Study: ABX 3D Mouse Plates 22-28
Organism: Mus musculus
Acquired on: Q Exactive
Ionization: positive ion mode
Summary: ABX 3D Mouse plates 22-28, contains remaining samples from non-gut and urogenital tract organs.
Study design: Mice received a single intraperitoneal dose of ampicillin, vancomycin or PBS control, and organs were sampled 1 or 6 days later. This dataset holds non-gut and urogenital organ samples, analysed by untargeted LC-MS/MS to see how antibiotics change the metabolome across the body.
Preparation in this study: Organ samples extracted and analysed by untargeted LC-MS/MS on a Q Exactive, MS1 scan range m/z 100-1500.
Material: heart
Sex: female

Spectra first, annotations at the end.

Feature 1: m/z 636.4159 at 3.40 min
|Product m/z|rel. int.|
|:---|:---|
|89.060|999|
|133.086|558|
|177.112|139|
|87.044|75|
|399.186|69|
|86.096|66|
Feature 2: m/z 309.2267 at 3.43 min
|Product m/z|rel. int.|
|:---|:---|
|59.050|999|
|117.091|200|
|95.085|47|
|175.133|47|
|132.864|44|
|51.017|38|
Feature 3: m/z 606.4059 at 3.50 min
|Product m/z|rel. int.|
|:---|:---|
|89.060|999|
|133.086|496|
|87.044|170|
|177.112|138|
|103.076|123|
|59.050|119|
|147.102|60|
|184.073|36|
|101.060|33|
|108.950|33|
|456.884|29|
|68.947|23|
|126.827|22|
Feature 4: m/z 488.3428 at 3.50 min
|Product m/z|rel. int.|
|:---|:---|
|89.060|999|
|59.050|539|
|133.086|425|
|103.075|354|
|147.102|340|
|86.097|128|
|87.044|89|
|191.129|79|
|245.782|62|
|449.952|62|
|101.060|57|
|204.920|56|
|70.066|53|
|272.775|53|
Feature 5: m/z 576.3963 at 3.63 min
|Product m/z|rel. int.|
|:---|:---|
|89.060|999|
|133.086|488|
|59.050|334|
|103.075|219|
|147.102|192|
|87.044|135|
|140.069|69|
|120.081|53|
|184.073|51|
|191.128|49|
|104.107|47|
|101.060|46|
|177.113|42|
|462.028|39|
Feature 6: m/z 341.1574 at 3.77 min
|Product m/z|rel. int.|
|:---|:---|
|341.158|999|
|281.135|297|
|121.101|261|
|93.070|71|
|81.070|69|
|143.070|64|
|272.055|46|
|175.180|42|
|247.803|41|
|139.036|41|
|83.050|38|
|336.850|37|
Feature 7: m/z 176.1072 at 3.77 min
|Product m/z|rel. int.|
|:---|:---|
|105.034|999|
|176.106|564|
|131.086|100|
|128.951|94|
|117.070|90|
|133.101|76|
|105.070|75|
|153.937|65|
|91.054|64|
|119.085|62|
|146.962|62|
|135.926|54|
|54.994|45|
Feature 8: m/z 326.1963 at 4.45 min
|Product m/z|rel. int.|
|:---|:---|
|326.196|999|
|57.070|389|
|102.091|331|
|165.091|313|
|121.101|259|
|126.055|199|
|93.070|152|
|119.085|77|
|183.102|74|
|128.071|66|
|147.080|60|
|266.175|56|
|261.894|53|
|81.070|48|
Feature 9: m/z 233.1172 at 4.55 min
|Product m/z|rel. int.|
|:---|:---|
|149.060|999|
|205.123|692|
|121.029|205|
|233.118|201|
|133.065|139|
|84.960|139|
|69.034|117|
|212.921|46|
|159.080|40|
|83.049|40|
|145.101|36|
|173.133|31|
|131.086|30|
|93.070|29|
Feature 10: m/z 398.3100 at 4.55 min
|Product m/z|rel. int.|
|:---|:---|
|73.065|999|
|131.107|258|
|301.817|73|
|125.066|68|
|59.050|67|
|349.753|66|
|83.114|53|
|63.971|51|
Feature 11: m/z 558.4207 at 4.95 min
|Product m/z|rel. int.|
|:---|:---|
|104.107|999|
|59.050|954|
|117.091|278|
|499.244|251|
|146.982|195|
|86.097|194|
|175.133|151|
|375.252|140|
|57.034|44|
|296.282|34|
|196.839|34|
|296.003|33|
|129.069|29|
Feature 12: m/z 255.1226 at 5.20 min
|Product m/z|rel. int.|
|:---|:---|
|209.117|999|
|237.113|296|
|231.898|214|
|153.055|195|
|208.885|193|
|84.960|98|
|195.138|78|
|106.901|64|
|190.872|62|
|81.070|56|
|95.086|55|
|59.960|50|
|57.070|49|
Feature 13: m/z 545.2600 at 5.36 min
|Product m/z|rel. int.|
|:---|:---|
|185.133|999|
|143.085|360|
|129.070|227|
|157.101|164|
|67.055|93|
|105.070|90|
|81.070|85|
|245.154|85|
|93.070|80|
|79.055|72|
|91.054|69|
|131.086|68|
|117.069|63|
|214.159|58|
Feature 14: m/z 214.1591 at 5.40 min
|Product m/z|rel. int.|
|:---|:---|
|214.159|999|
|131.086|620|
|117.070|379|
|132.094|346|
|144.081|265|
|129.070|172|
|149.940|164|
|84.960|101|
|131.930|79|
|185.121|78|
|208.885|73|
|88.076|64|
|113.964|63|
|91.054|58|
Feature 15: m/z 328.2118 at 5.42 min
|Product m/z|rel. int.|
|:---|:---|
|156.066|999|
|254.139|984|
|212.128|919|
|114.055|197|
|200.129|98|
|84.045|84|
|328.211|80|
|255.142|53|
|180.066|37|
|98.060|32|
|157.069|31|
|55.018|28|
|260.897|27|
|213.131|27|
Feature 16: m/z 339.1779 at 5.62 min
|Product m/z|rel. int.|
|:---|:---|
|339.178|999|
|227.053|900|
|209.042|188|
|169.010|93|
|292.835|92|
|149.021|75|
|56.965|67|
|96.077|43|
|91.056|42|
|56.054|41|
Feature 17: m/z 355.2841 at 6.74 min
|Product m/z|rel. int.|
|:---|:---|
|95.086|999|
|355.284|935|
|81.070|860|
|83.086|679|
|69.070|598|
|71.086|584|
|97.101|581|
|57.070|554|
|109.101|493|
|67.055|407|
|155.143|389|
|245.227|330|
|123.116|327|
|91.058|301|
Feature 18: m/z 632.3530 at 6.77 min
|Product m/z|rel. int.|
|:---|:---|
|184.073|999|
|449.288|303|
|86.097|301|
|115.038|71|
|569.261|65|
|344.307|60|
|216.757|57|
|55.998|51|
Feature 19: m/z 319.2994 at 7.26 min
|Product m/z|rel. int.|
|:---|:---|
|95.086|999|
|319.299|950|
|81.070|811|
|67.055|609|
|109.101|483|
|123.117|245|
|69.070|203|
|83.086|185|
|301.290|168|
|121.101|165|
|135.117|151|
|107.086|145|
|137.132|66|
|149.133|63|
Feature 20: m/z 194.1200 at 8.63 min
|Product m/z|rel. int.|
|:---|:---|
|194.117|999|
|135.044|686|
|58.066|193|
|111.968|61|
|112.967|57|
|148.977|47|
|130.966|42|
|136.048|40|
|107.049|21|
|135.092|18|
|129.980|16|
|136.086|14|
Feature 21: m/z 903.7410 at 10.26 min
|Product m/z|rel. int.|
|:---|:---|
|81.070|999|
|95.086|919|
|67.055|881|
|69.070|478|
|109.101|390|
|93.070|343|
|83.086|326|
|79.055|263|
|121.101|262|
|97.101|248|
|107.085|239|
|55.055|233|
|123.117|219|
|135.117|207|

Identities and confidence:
1 (636.4159): C28H62NO14+; most likely C28H58O14 as [M+NH4]+. No structure assigned. Likely class: Organooxygen compounds.
Annotated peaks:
87.044: C4H7O2+
89.060: C4H9O2+
133.086: C6H13O3+
177.112: C8H17O4+
Chance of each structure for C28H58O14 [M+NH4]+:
CCOCCOCCOCCOCCOCCOCCOCCOCCOCCOCCOCCOCCOCCO: 19%
OCCOCCOCCOCCOCCOCCOCCCCOCCOCCOCCOCCOCCOCCO (in silico): 13%
something else: 68%
2 (309.2267): C15H33O6+; most likely C15H32O6 as [M+H]+. No structure assigned. Likely class: Organooxygen compounds.
Annotated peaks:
59.050: C3H7O+
95.085: C7H11+
117.091: C6H13O2+
175.133: C9H19O3+
Chance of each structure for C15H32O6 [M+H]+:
PPG (5), CC(O)COC(C)COC(C)COC(C)COC(C)CO: 28%
CC(O)COCC(C)OC(C)COCC(C)OC(C)CO: 8%
CC(O)COC(C)COCC(C)OCC(C)OCC(C)O: 4%
OCCCOCCCOCCCOCCCOCCCO: 3%
something else: 57%
3 (606.4059): C27H60NO13+; most likely C27H56O13 as [M+NH4]+. No structure assigned. Likely class: Organooxygen compounds.
Annotated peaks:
59.050: C3H7O+
87.044: C4H7O2+
89.060: C4H9O2+
103.076: C5H11O2+
133.086: C6H13O3+
147.102: C7H15O3+
177.112: C8H17O4+
4 (488.3428): C22H50NO10+; most likely C22H46O10 as [M+NH4]+. No structure assigned. Likely class: Organooxygen compounds.
Annotated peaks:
59.050: C3H7O+
87.044: C4H7O2+
89.060: C4H9O2+
101.060: C5H9O2+
103.075: C5H11O2+
133.086: C6H13O3+
147.102: C7H15O3+
Chance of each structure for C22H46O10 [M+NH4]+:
CCCOCCOCCOCCOCCOCCOCCOCCOCCOCCOC: 28%
COCCOCCOCCOCCOCCOCCOCCOCCOCCOC(C)C: 11%
something else: 61%
5 (576.3963): C26H58NO12+; most likely C26H54O12 as [M+NH4]+. No structure assigned. Likely class: Organooxygen compounds.
Annotated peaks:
59.050: C3H7O+
87.044: C4H7O2+
89.060: C4H9O2+
101.060: C5H9O2+
103.075: C5H11O2+
133.086: C6H13O3+
147.102: C7H15O3+
177.113: C8H17O4+
191.128: C9H19O4+
Chance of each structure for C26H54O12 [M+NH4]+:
COCCOCCOCCOCCOCCOCCOCCOCCOCCOCCOCCOC(C)C: 21%
CCCOCCOCCOCCOCCOCCOCCOCCOCCOCCOCCOCCOC: 9%
CCCOCCOCCOCCOCC(COCCOCCOCCOC)OCCOCCOCCOC: 4%
something else: 66%
6 (341.1574): C15H26NaO7+; most likely C15H26O7 as [M+Na]+. No structure assigned.
Annotated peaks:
81.070: C6H9+
83.050: C5H7O+
93.070: C7H9+
121.101: C9H13+
139.036: C5H8NaO3+
143.070: C7H11O3+
281.135: C13H22NaO5+ (loss of C2H4O2)
341.158: precursor
7 (176.1072): Ion formula C11H14NO+; adduct and structure open.
Annotated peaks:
91.054: C7H7+ (loss of C4H7NO)
105.034: C7H5O+ (loss of C4H9N)
105.070: C8H9+ (loss of C3H5NO)
117.070: C9H9+ (loss of C2H5NO)
119.085: C9H11+ (loss of C2H3NO)
131.086: C10H11+ (loss of CH3NO)
133.101: C10H13+ (loss of HNCO)
176.106: precursor
8 (326.1963): Ion formula C17H28NO5+; adduct and structure open.
Annotated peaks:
57.070: C4H9+
81.070: C6H9+
93.070: C7H9+
102.091: C5H12NO+
119.085: C9H11+
121.101: C9H13+
126.055: C6H8NO2+
128.071: C6H10NO2+
147.080: C10H11O+
165.091: C10H13O2+
183.102: C10H15O3+
266.175: C15H24NO3+ (loss of C2H4O2)
326.196: precursor
9 (233.1172): Ion formula C14H17O3+; adduct and structure open. Likely class: Organooxygen compounds.
Annotated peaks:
69.034: C4H5O+
121.029: C7H5O2+
133.065: C9H9O+
149.060: C9H9O2+ (loss of C5H8O)
205.123: C13H17O2+ (loss of CO)
233.118: precursor
10 (398.3100): C19H44NO7+; most likely C19H40O7 as [M+NH4]+. No structure assigned. Likely class: Organooxygen compounds.
Annotated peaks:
59.050: C3H7O+
73.065: C4H9O+
131.107: C7H15O2+
Chance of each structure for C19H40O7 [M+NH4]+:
COCC(C)OCC(C)OCC(C)OCC(C)OCC(C)OCC(C)O: 21%
COC(C)COC(C)COC(C)COC(C)COC(C)COC(C)CO: 7%
something else: 72%
11 (558.4207): Ion formula C27H60NO10+; adduct and structure open. Likely class: Organooxygen compounds.
Annotated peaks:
57.034: C3H5O+
59.050: C3H7O+
117.091: C6H13O2+
175.133: C9H19O3+
12 (255.1226): Ion formula C13H19O5+; adduct and structure open.
Annotated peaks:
57.070: C4H9+
81.070: C6H9+
95.086: C7H11+
153.055: C8H9O3+
209.117: C12H17O3+ (loss of CH2O2)
237.113: C13H17O4+ (loss of H2O)
13 (545.2600): Formula C33H34F2N2O3 ([M+H]+), rings plus double bonds: 17. No structure assigned.
Annotated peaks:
67.055: C5H7+
81.070: C6H9+
91.054: C7H7+
105.070: C8H9+
117.069: C9H9+
129.070: C10H9+
131.086: C10H11+
143.085: C11H11+
214.159: C15H20N+
245.154: C16H21O2+
14 (214.1591): Ion formula C15H20N+; adduct and structure open.
Annotated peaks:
91.054: C7H7+
117.070: C9H9+ (loss of C6H11N)
129.070: C10H9+ (loss of C5H11N)
131.086: C10H11+ (loss of C5H9N)
132.094: C10H12+•
144.081: C10H10N+ (loss of C5H10)
185.121: C13H15N+•
214.159: precursor
15 (328.2118): Best ion formula, uncertain: C17H30NO5+.
Annotated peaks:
84.045: C4H6NO+
114.055: C5H8NO2+
156.066: C7H10NO3+
200.129: C10H18NO3+
212.128: C11H18NO3+
254.139: C13H20NO4+ (loss of C4H10O)
328.211: precursor
16 (339.1779): C16H28NaO6+; most likely C16H28O6 as [M+Na]+. No structure assigned.
Annotated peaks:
149.021: C6H6NaO3+
169.010: C5H6NaO5+
209.042: C8H10NaO5+
227.053: C8H12NaO6+
339.178: precursor
17 (355.2841): C21H39O4+; most likely C21H38O4 as [M+H]+. No structure assigned. Likely class: Fatty Acyls.
Annotated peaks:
57.070: C4H9+
67.055: C5H7+
69.070: C5H9+
71.086: C5H11+
81.070: C6H9+
83.086: C6H11+
95.086: C7H11+
97.101: C7H13+
109.101: C8H13+
123.116: C9H15+
155.143: C10H19O+
245.227: C18H29+
355.284: precursor
18 (632.3530): Ion formula C29H56NNaO10P+; adduct and structure open. Likely class: Glycerophospholipids. This ion alone may not settle the call.
Annotated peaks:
86.097: C5H12N+
115.038: C5H7O3+
19 (319.2994): Ion formula C22H39O+; adduct and structure open. Likely class: Fatty Acyls.
Annotated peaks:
67.055: C5H7+
69.070: C5H9+
81.070: C6H9+
83.086: C6H11+
95.086: C7H11+
107.086: C8H11+
109.101: C8H13+
121.101: C9H13+
123.117: C9H15+
135.117: C10H15+
137.132: C10H17+
149.133: C11H17+
301.290: C22H37+ (loss of H2O)
319.299: precursor
20 (194.1200): No annotation.
21 (903.7410): C57H100NaO6+; most likely C57H100O6 as [M+Na]+. No structure assigned. Likely class: Glycerolipids.
Annotated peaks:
55.055: C4H7+
67.055: C5H7+
69.070: C5H9+
79.055: C6H7+
81.070: C6H9+
83.086: C6H11+
93.070: C7H9+
95.086: C7H11+
97.101: C7H13+
107.085: C8H11+
109.101: C8H13+
121.101: C9H13+
123.117: C9H15+
135.117: C10H15+
